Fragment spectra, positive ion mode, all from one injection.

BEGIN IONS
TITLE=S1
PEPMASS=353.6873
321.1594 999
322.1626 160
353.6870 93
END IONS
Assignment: Unknown. Elutes at 1.7 min.

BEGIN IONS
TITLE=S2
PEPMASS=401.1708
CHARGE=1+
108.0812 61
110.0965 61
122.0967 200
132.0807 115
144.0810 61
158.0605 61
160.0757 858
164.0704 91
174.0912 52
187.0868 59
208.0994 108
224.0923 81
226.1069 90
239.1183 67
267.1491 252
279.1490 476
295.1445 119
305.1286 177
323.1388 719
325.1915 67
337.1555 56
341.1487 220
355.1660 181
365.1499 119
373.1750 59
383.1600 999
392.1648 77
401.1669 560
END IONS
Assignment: Unassigned. Elutes at 2.2 min.

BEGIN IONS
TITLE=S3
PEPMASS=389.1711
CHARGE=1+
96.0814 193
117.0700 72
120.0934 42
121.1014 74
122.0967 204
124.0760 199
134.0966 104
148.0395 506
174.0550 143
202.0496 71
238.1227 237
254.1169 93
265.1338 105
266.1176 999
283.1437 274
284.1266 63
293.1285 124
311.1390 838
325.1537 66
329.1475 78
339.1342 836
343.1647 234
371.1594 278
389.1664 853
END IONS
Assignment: Not annotated. Elutes at 2.2 min.

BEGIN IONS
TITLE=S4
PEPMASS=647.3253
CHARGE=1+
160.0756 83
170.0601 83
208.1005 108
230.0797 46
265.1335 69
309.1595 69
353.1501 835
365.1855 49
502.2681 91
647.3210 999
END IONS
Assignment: Unassigned. Elutes at 3.0 min.

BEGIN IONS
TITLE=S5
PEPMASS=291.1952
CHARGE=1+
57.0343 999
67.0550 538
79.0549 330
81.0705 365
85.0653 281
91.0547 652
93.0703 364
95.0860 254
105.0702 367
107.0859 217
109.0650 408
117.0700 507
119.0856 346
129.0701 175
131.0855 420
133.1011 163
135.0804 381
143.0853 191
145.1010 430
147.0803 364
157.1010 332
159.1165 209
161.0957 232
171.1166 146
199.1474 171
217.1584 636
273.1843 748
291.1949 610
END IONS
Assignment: The ion is C18H27O3+. Elutes at 3.3 min.
Fragment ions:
57.0343 C3H5O+
67.0550 C5H7+
79.0549 C6H7+
81.0705 C6H9+
85.0653 C5H9O+
91.0547 C7H7+
93.0703 C7H9+
95.0860 C7H11+
105.0702 C8H9+
107.0859 C8H11+
109.0650 C7H9O+
117.0700 C9H9+
119.0856 C9H11+
129.0701 C10H9+
131.0855 C10H11+
133.1011 C10H13+
135.0804 C9H11O+
143.0853 C11H11+
145.1010 C11H13+
147.0803 C10H11O+
157.1010 C12H13+
159.1165 C12H15+
161.0957 C11H13O+
171.1166 C13H15+
217.1584 C15H21O+ (loss of C3H6O2)
273.1843 C18H25O2+ (loss of H2O)
291.1949 C18H27O3+ precursor

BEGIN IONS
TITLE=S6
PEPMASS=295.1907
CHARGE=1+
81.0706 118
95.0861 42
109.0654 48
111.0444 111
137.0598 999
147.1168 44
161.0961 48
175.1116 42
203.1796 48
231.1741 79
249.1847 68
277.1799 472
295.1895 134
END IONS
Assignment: The ion is C17H27O4+. Elutes at 3.4 min.
Fragment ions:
81.0706 C6H9+
95.0861 C7H11+
109.0654 C7H9O+
111.0444 C6H7O2+
137.0598 C8H9O2+
147.1168 C11H15+
161.0961 C11H13O+
175.1116 C12H15O+
203.1796 C15H23+ (loss of C2H4O4)
231.1741 C16H23O+ (loss of CH2O2 + H2O)
249.1847 C16H25O2+ (loss of CH2O2)
277.1799 C17H25O3+ (loss of H2O)
295.1895 C17H27O4+ precursor

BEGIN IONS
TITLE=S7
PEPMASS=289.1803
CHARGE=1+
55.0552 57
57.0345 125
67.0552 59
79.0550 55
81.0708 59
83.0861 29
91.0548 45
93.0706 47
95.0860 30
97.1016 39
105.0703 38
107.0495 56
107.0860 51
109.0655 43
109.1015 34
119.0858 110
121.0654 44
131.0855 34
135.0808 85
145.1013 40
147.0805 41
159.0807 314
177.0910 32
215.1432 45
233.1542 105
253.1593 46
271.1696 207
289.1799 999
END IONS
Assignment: The ion is C18H25O3+. Elutes at 3.5 min.
Fragment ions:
55.0552 C4H7+
57.0345 C3H5O+
67.0552 C5H7+
79.0550 C6H7+
81.0708 C6H9+
83.0861 C6H11+
91.0548 C7H7+
93.0706 C7H9+
95.0860 C7H11+
97.1016 C7H13+
105.0703 C8H9+
107.0495 C7H7O+
107.0860 C8H11+
109.0655 C7H9O+
109.1015 C8H13+
119.0858 C9H11+
121.0654 C8H9O+
131.0855 C10H11+
135.0808 C9H11O+
145.1013 C11H13+
147.0805 C10H11O+
159.0807 C11H11O+
177.0910 C11H13O2+
215.1432 C15H19O+ (loss of C3H6O2)
233.1542 C15H21O2+ (loss of C3H4O)
253.1593 C18H21O+ (loss of 2 H2O)
271.1696 C18H23O2+ (loss of H2O)
289.1799 C18H25O3+ precursor

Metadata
Organism or sample type: Tabernaemontana bovina
MS platform: Q Exactive
This injection: material: leaves; extract: ethyl acetate (100%); method: Q Exactive, reverse phase C18, ESI positive
Study: sdiv ecometabolomics toydataset
Accession: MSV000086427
